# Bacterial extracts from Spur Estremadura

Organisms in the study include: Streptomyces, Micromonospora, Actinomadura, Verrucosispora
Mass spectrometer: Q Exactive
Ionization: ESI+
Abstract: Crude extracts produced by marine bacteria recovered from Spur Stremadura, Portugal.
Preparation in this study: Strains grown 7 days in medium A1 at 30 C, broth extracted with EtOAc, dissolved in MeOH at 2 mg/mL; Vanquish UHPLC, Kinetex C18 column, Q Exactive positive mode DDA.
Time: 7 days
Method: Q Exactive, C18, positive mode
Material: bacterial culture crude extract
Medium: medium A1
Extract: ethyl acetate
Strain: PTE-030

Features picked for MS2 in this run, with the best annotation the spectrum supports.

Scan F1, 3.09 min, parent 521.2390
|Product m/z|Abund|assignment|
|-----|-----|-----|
|261.123|1.00|C14H17N2O3+|
|243.112|0.02||
|233.128|0.06|C13H17N2O2+|
|215.118|0.14|C13H15N2O+|
|187.123|0.07|C12H15N2+|
|170.096|0.02||
|170.069|0.01||
|120.081|0.31|C8H10N+|
|86.061|0.15|C4H8NO+|
Annotation: The ion is C28H33N4O6+. Likely class: Carboxylic acids and derivatives.

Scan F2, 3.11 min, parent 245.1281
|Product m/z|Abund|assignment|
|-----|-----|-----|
|245.128|1.00|C14H17N2O2+ precursor|
|227.117|0.08|C14H15N2O+ (loss of H2O)|
|217.133|0.11|C13H17N2O+ (loss of CO)|
|177.050|0.06||
|172.111|0.05|C12H14N+ (loss of C2H3NO2)|
|163.075|0.05|C10H11O2+ (loss of C4H6N2)|
|159.063|0.14||
|158.060|0.09|C10H8NO+ (loss of C4H9NO)|
|154.074|0.10|C7H10N2O2+•|
|127.087|0.20|C6H11N2O+ (loss of C8H6O)|
|120.081|0.51|C8H10N+ (loss of C6H7NO2)|
|109.076|0.33|C6H9N2+ (loss of C8H8O2)|
|98.061|0.08|C5H8NO+ (loss of C9H9NO)|
|91.055|0.06|C7H7+ (loss of C7H10N2O2)|
Annotation: The ion is C14H17N2O2+.

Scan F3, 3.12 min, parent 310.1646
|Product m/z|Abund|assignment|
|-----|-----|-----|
|310.164|0.48|C16H24NO5+ precursor|
|250.143|0.13|C14H20NO3+ (loss of C2H4O2)|
|224.128|0.01||
|174.112|0.54|C8H16NO3+ (loss of C8H8O2)|
|163.075|0.88|C10H11O2+ (loss of C6H13NO3)|
|132.102|0.01||
|114.091|0.02||
|91.055|0.14|C7H7+|
|88.076|0.07|C4H10NO+|
|87.045|1.00|C4H7O2+|
Annotation: The ion is C16H24NO5+. Likely class: Benzene and substituted derivatives.

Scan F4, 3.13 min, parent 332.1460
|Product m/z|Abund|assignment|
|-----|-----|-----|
|332.146|0.89|C16H23NNaO5+ precursor|
|308.900|0.03||
|303.893|0.03||
|285.909|0.03||
|267.898|0.06||
|264.109|0.04||
|250.144|0.22|C14H20NO3+ (loss of C2H3NaO2)|
|240.912|0.05||
|222.901|0.04||
|174.112|1.00|C8H16NO3+ (loss of C8H7NaO2)|
|163.075|0.21|C10H11O2+ (loss of C6H12NNaO3)|
|98.984|0.03||
|88.076|0.05|C4H10NO+|
|87.045|0.57|C4H7O2+|
Annotation: Likely formula C16H23NO5 ([M+Na]+, ion C16H23NNaO5+). Likely class: Benzene and substituted derivatives. This ion alone may not settle the call.

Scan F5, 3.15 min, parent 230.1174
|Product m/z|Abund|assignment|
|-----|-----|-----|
|230.118|0.25|C14H16NO2+ precursor|
|212.107|0.10|C14H14NO+ (loss of H2O)|
|194.096|0.02||
|165.962|0.01||
|126.037|0.08||
|124.076|0.32|C7H10NO+ (loss of C7H6O)|
|122.060|0.02||
|118.086|0.13||
|113.060|0.06|C6H9O2+ (loss of C8H7N)|
|107.049|1.00|C7H7O+ (loss of C7H9NO)|
|101.060|0.01||
|95.050|0.05|C6H7O+ (loss of C8H9NO)|
|91.055|0.03||
|79.055|0.01||
Annotation: The ion is C14H16NO2+.

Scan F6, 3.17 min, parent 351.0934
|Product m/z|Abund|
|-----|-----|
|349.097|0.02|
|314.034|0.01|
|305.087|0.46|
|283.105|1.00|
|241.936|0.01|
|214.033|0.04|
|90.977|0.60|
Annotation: Unassigned.

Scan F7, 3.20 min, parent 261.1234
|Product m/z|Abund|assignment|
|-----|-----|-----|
|261.123|0.84|C14H17N2O3+ precursor|
|243.112|0.02||
|233.128|0.10||
|215.118|0.11|C13H15N2O+ (loss of CH2O2)|
|187.123|0.08|C12H15N2+ (loss of C2H2O3)|
|170.096|0.04|C12H12N+ (loss of C2H5NO3)|
|170.069|0.06||
|165.091|0.04||
|160.112|0.01|C11H14N+ (loss of C3H3NO3)|
|131.049|0.01|C9H7O+ (loss of C5H10N2O2)|
|120.081|1.00|C8H10N+ (loss of C6H7NO3)|
|114.055|0.10|C5H8NO2+ (loss of C9H9NO)|
|103.055|0.01|C8H7+ (loss of C6H10N2O3)|
|86.061|0.32|C4H8NO+ (loss of C10H9NO2)|
Annotation: Level 3: C14H16N2O3 | [M+H]+ | cyclo(-L-Phe-D-6-Hyp) or isomer | O=C1C(Cc2ccccc2)NC(=O)C2(O)CCCN12 Alternative with the same formula: cyclo(Phe-4-Hyp) (O=C1NC(Cc2ccccc2)C(=O)N2CC(O)CC12). Belongs to Organic acids and derivatives > Carboxylic acids and derivatives.

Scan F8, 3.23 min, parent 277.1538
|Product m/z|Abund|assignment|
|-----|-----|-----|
|277.155|0.37|C15H21N2O3+ precursor|
|253.881|0.10||
|249.160|0.15|C14H21N2O2+ (loss of CO)|
|232.134|0.06|C14H18NO2+ (loss of CH3NO)|
|204.138|0.11|C13H18NO+ (loss of C2H3NO2)|
|197.891|0.06||
|172.097|0.22||
|171.113|0.17|C8H15N2O2+ (loss of C7H6O)|
|136.076|1.00|C8H10NO+ (loss of C7H11NO2)|
|107.050|0.26|C7H7O+ (loss of C8H14N2O2)|
|91.055|0.04|C7H7+ (loss of C8H14N2O3)|
|87.045|0.12||
|86.097|0.27|C5H12N+ (loss of C10H9NO3)|
|86.061|0.09||
Annotation: Tentative: Cyclo(Tyr-Leu) (C15H20N2O3, [M+H]+), CC(C)CC1NC(=O)C(Cc2ccc(O)cc2)NC1=O, or a close isomer. Class: Carboxylic acids and derivatives.

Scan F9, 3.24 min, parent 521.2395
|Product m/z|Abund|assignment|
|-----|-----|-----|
|261.123|1.00|C14H17N2O3+|
|233.128|0.04|C13H17N2O2+|
|170.096|0.01||
|170.068|0.03||
|131.049|0.02||
|120.081|0.25|C8H10N+|
|114.055|0.01||
|86.061|0.17|C4H8NO+|
Annotation: The ion is C28H33N4O6+. Likely class: Carboxylic acids and derivatives.

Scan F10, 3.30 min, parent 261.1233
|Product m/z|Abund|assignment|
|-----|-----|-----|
|261.123|0.89|C14H17N2O3+ precursor|
|233.128|0.07|C13H17N2O2+ (loss of CO)|
|215.118|0.01|C13H15N2O+ (loss of CH2O2)|
|170.096|0.03||
|170.068|0.07||
|131.049|0.02|C9H7O+ (loss of C5H10N2O2)|
|120.081|1.00|C8H10N+ (loss of C6H7NO3)|
|114.055|0.15|C5H8NO2+ (loss of C9H9NO)|
|103.055|0.01|C8H7+ (loss of C6H10N2O3)|
|86.061|0.35||
Annotation: Tentative: cyclo(Phe-4-Hyp) (C14H16N2O3, [M+H]+), O=C1NC(Cc2ccccc2)C(=O)N2CC(O)CC12, or a close isomer. Alternative with the same formula: cyclo(-L-Phe-D-6-Hyp) (O=C1C(Cc2ccccc2)NC(=O)C2(O)CCCN12).

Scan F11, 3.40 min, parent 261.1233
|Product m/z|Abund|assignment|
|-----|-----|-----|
|261.123|0.96|C14H17N2O3+ precursor|
|243.113|0.02||
|233.128|0.08|C13H17N2O2+ (loss of CO)|
|215.118|0.05|C13H15N2O+ (loss of CH2O2)|
|196.990|0.02||
|187.123|0.03||
|178.979|0.02||
|170.096|0.02||
|170.069|0.07||
|136.076|0.01||
|131.049|0.02||
|120.081|1.00|C8H10N+ (loss of C6H7NO3)|
|114.055|0.13|C5H8NO2+ (loss of C9H9NO)|
|86.061|0.33|C4H8NO+ (loss of C10H9NO2)|
Annotation: The ion is C14H17N2O3+. Likely class: Carboxylic acids and derivatives.

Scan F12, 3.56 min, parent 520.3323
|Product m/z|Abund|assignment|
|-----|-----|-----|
|503.305|0.14|C22H47O12+ (loss of NH3)|
|459.278|0.01||
|364.344|0.01||
|327.199|0.01||
|327.090|0.01||
|283.175|0.02||
|221.139|0.02|C10H21O5+ (piece *CCOCCOCCOCCOCCO)|
|208.928|0.01||
|177.112|0.20|C8H17O4+ (piece *CCOCCOCCOCCO)|
|175.096|0.02|C8H15O4+|
|133.086|0.71|C6H13O3+ (piece *CCOCCOCCO)|
|131.070|0.03|C6H11O3+|
|89.060|1.00|C4H9O2+ (piece *CCOCCO)|
|87.045|0.10|C4H7O2+|
Annotation: C22H46O12, seen as [M+NH4]+. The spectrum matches undecaethylene glycol, OCCOCCOCCOCCOCCOCCOCCOCCOCCOCCOCCO (MSI level 2).

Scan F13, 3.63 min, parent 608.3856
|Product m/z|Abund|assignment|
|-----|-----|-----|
|591.358|0.10||
|547.329|0.02||
|327.202|0.02||
|319.053|0.11||
|317.059|0.04||
|309.192|0.02|C14H29O7+|
|283.176|0.02||
|221.139|0.03|C10H21O5+|
|177.112|0.19|C8H17O4+|
|175.097|0.03||
|133.086|0.66|C6H13O3+|
|131.070|0.05||
|89.060|1.00|C4H9O2+|
|87.045|0.13|C4H7O2+|
Annotation: [M+NH4]+ of C26H54O14. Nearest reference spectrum HO-PEG13-OH, OCCOCCOCCOCCOCCOCCOCCOCCOCCOCCOCCOCCOCCO; the fit is partial, so an isomer is as likely.

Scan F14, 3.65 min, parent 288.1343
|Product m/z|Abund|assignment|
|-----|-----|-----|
|288.134|0.09|C15H18N3O3+ precursor|
|247.134|0.02||
|229.016|0.01||
|225.149|0.01||
|195.076|1.00|C9H11N2O3+ (loss of C6H7N)|
|174.055|0.07|C10H8NO2+ (loss of C5H10N2O)|
|170.063|0.02||
|158.060|0.01||
|153.066|0.20|C7H9N2O2+ (loss of C8H9NO)|
|146.060|0.02||
|136.075|0.01||
|132.044|0.02||
|125.071|0.48|C6H9N2O+ (loss of C9H9NO2)|
|94.066|0.01||
Annotation: The ion is C15H18N3O3+.

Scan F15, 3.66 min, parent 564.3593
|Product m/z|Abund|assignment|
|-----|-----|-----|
|564.354|0.02|C24H54NO13+ precursor|
|547.331|0.10|C24H51O13+ (loss of NH3)|
|459.846|0.02||
|283.175|0.03||
|263.864|0.01||
|221.139|0.04|C10H21O5+ (piece *CCOCCOCCOCCOCCO)|
|177.112|0.23|C8H17O4+ (piece *CCOCCOCCOCCO)|
|175.097|0.03|C8H15O4+|
|133.086|0.70|C6H13O3+ (piece *CCOCCOCCO)|
|131.070|0.03|C6H11O3+|
|117.091|0.02|C6H13O2+|
|89.060|1.00|C4H9O2+ (piece *CCOCCO)|
|87.044|0.12|C4H7O2+|
Annotation: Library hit: dodecaethylene glycol; C24H50O13; [M+NH4]+; C(COCCOCCOCCOCCOCCOCCOCCOCCOCCOCCO)OCCO. Isomers are not excluded.

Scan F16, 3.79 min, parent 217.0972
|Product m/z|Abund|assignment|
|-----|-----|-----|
|217.097|0.08|C12H13N2O2+ precursor|
|199.086|0.06|C12H11N2O+ (loss of H2O)|
|175.086|0.71|C10H11N2O+ (loss of C2H2O)|
|171.091|0.07|C11H11N2+ (loss of CH2O2)|
|158.060|0.30|C10H8NO+ (loss of C2H5NO)|
|157.076|0.37|C10H9N2+ (loss of C2H4O2)|
|130.065|0.22|C9H8N+ (loss of C3H5NO2)|
|129.070|0.01||
|118.065|0.42|C8H8N+ (loss of C4H5NO2)|
|100.040|1.00|C4H6NO2+ (loss of C8H7N)|
Annotation: The ion is C12H13N2O2+. Likely class: Indoles and derivatives.

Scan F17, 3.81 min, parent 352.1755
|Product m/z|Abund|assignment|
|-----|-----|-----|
|352.175|0.30|C18H26NO6+ precursor|
|292.154|0.13|C16H22NO4+ (loss of C2H4O2)|
|216.123|0.27|C10H18NO4+ (loss of C8H8O2)|
|206.117|0.01||
|174.077|0.01||
|163.075|0.61|C10H11O2+ (loss of C8H15NO4)|
|130.086|0.04|C6H12NO2+|
|91.055|0.11|C7H7+|
|87.045|1.00|C4H7O2+|
Annotation: Best ion formula, uncertain: C18H26NO6+.

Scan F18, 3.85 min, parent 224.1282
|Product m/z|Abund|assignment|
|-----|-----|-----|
|224.128|0.04|C12H18NO3+ precursor|
|207.101|0.04|C12H15O3+ (loss of NH3)|
|200.972|0.02||
|182.117|0.06|C10H16NO2+ (loss of C2H2O)|
|165.091|1.00|C10H13O2+ (loss of C2H5NO)|
|160.052|0.05||
|159.969|0.13||
|155.974|0.02||
|150.067|0.11|C9H10O2+•|
|141.959|0.14||
|133.065|0.02||
|131.974|0.04||
|113.964|0.17||
|105.070|0.02||
Annotation: The ion is C12H18NO3+.

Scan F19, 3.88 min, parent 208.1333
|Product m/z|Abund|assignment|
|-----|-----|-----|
|208.133|0.11|C12H18NO2+ precursor|
|138.091|0.30|C8H12NO+ (loss of C4H6O)|
|125.986|0.01||
|121.065|1.00|C8H9O+ (loss of C4H9NO)|
|103.054|0.01||
|93.070|0.03||
|91.055|0.01||
|84.960|0.04||
Annotation: The ion is C12H18NO2+. Likely class: Phenols.

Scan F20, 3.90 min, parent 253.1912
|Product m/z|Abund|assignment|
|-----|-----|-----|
|208.133|1.00|C12H18NO2+ (loss of C2H7N)|
|138.091|0.54|C8H12NO+ (loss of C6H13NO)|
|121.065|0.79|C8H9O+ (loss of C6H16N2O)|
|93.070|0.01||
Annotation: The ion is C14H25N2O2+. Likely class: Phenols.

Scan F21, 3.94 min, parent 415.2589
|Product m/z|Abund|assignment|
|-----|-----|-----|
|306.121|0.02||
|208.133|1.00|C12H18NO2+|
|185.128|0.02||
|138.091|0.51|C8H12NO+|
|137.046|0.01||
|133.086|0.02||
|121.065|0.74|C8H9O+|
|95.050|0.01||
|93.070|0.02||
|91.054|0.02||
|90.977|0.02||
|89.060|0.02||
|86.097|0.03||
|76.110|0.01||
Annotation: The ion is C24H35N2O4+. Likely class: Phenols.

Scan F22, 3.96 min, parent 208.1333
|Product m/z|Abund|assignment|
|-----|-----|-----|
|208.133|0.12|C12H18NO2+ precursor|
|138.091|0.30|C8H12NO+ (loss of C4H6O)|
|125.986|0.01||
|121.065|1.00|C8H9O+ (loss of C4H9NO)|
|103.054|0.01||
|93.070|0.03||
|91.055|0.01||
|84.960|0.04||
Annotation: The ion is C12H18NO2+. Likely class: Phenols.

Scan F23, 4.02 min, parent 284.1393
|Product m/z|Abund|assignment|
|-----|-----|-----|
|284.139|0.24|C16H18N3O2+ precursor|
|170.060|0.12|C11H8NO+ (loss of C5H10N2O)|
|159.092|0.02|C10H11N2+ tryptophan immonium|
|155.081|0.01|C7H11N2O2+ (piece *C1NC(=O)C2CCCN2C1=O)|
|153.066|0.02|C7H9N2O2+ (piece *C1NC(=O)C2CCCN2C1=O)|
|132.081|0.07|C9H10N+ (piece *Cc1c[nH]c2ccccc12)|
|130.065|1.00|C9H8N+ indolylmethyl (quinolinium)|
|125.071|0.02|C6H9N2O+ (loss of C10H9NO)|
|115.087|0.01|C5H11N2O+ (loss of C11H7NO)|
Annotation: Level 2: cyclo(L-Trp-L-Pro) | C16H17N3O2 | [M+H]+ | O=C1NC(Cc2c[nH]c3ccccc23)C(=O)N2CCCC12. (Organic acids and derivatives / Carboxylic acids and derivatives)

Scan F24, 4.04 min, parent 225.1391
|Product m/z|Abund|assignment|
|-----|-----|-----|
|225.139|1.00|C15H17N2+ precursor|
|207.151|0.08||
|183.092|0.24|C12H11N2+ (loss of C3H6)|
|182.084|0.07|C12H10N2+•|
|180.102|0.02||
|177.139|0.02||
|166.065|0.14|C12H8N+ (loss of C3H9N)|
|160.972|0.04||
|159.969|0.04||
|142.961|0.04||
|141.959|0.03||
|121.065|0.03||
|114.967|0.02||
|113.964|0.07||
Annotation: Likely formula C15H16N2 ([M+H]+, ion C15H17N2+). Likely class: Indoles and derivatives.

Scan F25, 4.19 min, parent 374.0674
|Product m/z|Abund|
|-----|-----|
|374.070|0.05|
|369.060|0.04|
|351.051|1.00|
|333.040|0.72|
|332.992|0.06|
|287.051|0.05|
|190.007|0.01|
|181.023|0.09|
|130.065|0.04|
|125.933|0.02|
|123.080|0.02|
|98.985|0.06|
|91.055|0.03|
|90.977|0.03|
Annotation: Unknown.

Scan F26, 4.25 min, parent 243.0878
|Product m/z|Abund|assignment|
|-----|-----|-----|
|243.088|1.00|C12H11N4O2+ precursor|
|216.077|0.13|C11H10N3O2+ (loss of HCN)|
|215.117|0.02||
|200.082|0.04|C11H10N3O+ (loss of HNCO)|
|198.066|0.02|C11H8N3O+ (loss of CH3NO)|
|197.012|0.01||
|190.097|0.01||
|187.123|0.01||
|172.087|0.14|C10H10N3+ (loss of C2HNO2)|
|158.961|0.01||
|146.961|0.01||
|145.134|0.01||
|128.951|0.01||
|86.097|0.02||
Annotation: C12H10N4O2, seen as [M+H]+; assigned to lumichrome, Cc1cc2nc3[nH]c(=O)[nH]c(=O)c3nc2cc1C. Likely class: Pteridines and derivatives.
Possible structures for C12H10N4O2 [M+H]+ (probability): 92% lumichrome, Cc1cc2nc3[nH]c(=O)[nH]c(=O)c3nc2cc1C; 8% not listed

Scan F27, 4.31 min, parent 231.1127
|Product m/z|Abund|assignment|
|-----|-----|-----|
|231.113|0.11|C13H15N2O2+ precursor|
|213.102|0.08|C13H13N2O+ (loss of H2O)|
|190.016|0.02||
|185.107|0.08|C12H13N2+ (loss of CH2O2)|
|175.087|0.74|C10H11N2O+ (loss of C3H4O)|
|167.000|0.02||
|158.060|0.30|C10H8NO+ (loss of C3H7NO)|
|157.076|0.33|C10H9N2+ (loss of C3H6O2)|
|144.081|0.06|C10H10N+ (loss of C3H5NO2)|
|130.065|0.28|C9H8N+ (loss of C4H7NO2)|
|118.065|0.35|C8H8N+ (loss of C5H7NO2)|
|114.055|1.00|C5H8NO2+ (loss of C8H7N)|
|104.071|0.01||
|86.061|0.45|C4H8NO+ (loss of C9H7NO)|
Annotation: The ion is C13H15N2O2+. Likely class: Indoles and derivatives.

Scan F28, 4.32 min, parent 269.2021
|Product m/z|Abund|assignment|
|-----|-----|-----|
|269.203|0.13|C18H25N2+ precursor|
|233.166|0.01||
|228.178|0.02||
|227.155|0.03||
|227.063|0.01||
|226.146|1.00|C15H18N2+•|
|211.123|0.15|C14H15N2+ (loss of C4H10)|
|184.099|0.01||
Annotation: Likely formula C18H24N2 ([M+H]+, ion C18H25N2+).
Possible structures for C18H24N2 [M+H]+ (probability): 22% 4-N-phenyl-1-N,4-N-di(propan-2-yl)benzene-1,4-diamine, CC(C)Nc1ccc(N(c2ccccc2)C(C)C)cc1; 3% N-propan-2-yl-4-[4-(propan-2-ylamino)phenyl]aniline, CC(C)Nc1ccc(-c2ccc(NC(C)C)cc2)cc1; 75% not listed

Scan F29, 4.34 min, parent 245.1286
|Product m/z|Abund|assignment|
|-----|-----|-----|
|245.128|1.00|C14H17N2O2+ precursor|
|217.134|0.14|C13H17N2O+ (loss of CO)|
|204.121|0.03||
|203.119|0.02||
|200.071|0.21|C12H10NO2+ (loss of C2H7N)|
|172.112|0.05|C12H14N+ (loss of C2H3NO2)|
|172.076|0.06|C11H10NO+ (loss of C3H7NO)|
|154.074|0.14|C7H10N2O2+•|
|145.084|0.15||
|144.081|0.10|C10H10N+ (loss of C4H7NO2)|
|131.049|0.02||
|121.101|0.02||
|120.081|0.73|C8H10N+ (loss of C6H7NO2)|
|98.060|0.12|C5H8NO+ (loss of C9H9NO)|
Annotation: The ion is C14H17N2O2+. Likely class: Carboxylic acids and derivatives.

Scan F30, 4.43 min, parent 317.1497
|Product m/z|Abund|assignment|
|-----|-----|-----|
|317.151|0.08|C17H21N2O4+ precursor|
|299.139|0.66|C17H19N2O3+ (loss of H2O)|
|199.108|0.70|C9H15N2O3+ (loss of C8H6O)|
|181.097|1.00|C9H13N2O2+ (loss of C8H8O2)|
|181.024|0.35|C7H5N2O4+ (loss of C10H16)|
|163.087|0.87|C9H11N2O+ (loss of C8H10O3)|
|153.102|0.23|C8H13N2O+ (loss of C9H8O3)|
|145.076|0.12|C9H9N2+ (loss of C8H12O4)|
|135.091|0.12|C8H11N2+ (loss of C9H10O4)|
|130.065|0.26|C9H8N+ (loss of C8H13NO4)|
|125.071|0.24|C6H9N2O+ (loss of C11H12O3)|
|121.076|0.08|C7H9N2+ (loss of C10H12O4)|
|91.055|0.56|C7H7+|
|90.977|0.27||
Annotation: The ion is C17H21N2O4+. Likely class: Carboxylic acids and derivatives.

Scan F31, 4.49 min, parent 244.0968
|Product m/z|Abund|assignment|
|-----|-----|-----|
|244.097|0.13|C14H14NO3+ precursor|
|226.086|0.02||
|198.091|0.06|C13H12NO+ (loss of CH2O2)|
|149.071|0.02||
|126.055|0.71|C6H8NO2+ (loss of C8H6O)|
|124.039|0.01||
|108.045|1.00|C6H6NO+ (loss of C8H8O2)|
|91.055|0.10|C7H7+ (loss of C7H7NO3)|
|80.050|0.02||
Annotation: Likely formula C14H13NO3 ([M+H]+, ion C14H14NO3+).
Possible structures for C14H13NO3 [M+H]+ (probability): 18% O=C(Cc1ccccc1)Nc1ccc(O)c(O)c1 (in silico); 82% not listed

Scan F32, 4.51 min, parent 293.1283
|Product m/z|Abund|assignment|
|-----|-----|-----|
|293.128|0.86|C18H17N2O2+ precursor|
|275.081|0.05||
|265.097|0.01||
|251.118|0.01||
|246.127|0.10||
|232.112|0.05|C17H14N+ (loss of CH3NO2)|
|156.081|0.01||
|156.044|0.02||
|151.094|0.01||
|150.092|0.01||
|143.073|1.00|C10H9N+•|
|133.052|0.03||
|129.058|0.03||
|121.029|0.01||
Annotation: Likely formula C18H16N2O2 ([M+H]+, ion C18H17N2O2+). Likely class: Quinolines and derivatives.
Possible structures for C18H16N2O2 [M+H]+ (probability): 7% 2-(3-nitro-2-phenylpropyl)quinoline, O=[N+]([O-])CC(Cc1ccc2ccccc2n1)c1ccccc1; 3% O=[N+]([O-])CC(Cc1ccnc2ccccc12)c1ccccc1 (in silico); 90% not listed

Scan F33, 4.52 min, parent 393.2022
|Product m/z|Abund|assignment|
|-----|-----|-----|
|393.200|0.92|C20H29N2O6+ precursor|
|375.191|0.29|C20H27N2O5+ (loss of H2O)|
|347.145|0.02||
|329.136|0.04||
|259.144|1.00|C15H19N2O2+ (loss of C5H10O4)|
|243.149|0.03||
|205.130|0.04||
|137.046|0.03||
|99.044|0.02||
|90.977|0.04||
|85.065|0.02||
|81.034|0.03||
|76.112|0.02||
|76.108|0.02||
Annotation: Likely formula C20H28N2O6 ([M+H]+, ion C20H29N2O6+). Likely class: Diazanaphthalenes.
Possible structures for C20H28N2O6 [M+H]+ (probability): 49% Hunanamycin A, Cc1cc2c3c(c1C)C(C)(C)CCn3c(=O)c(=O)n2CC(O)C(O)C(O)CO; 17% Cc1cc2nc(OCC(O)C(O)C(O)CO)c(=O)n3c2c(c1C)C(C)(C)CC3; 34% not listed
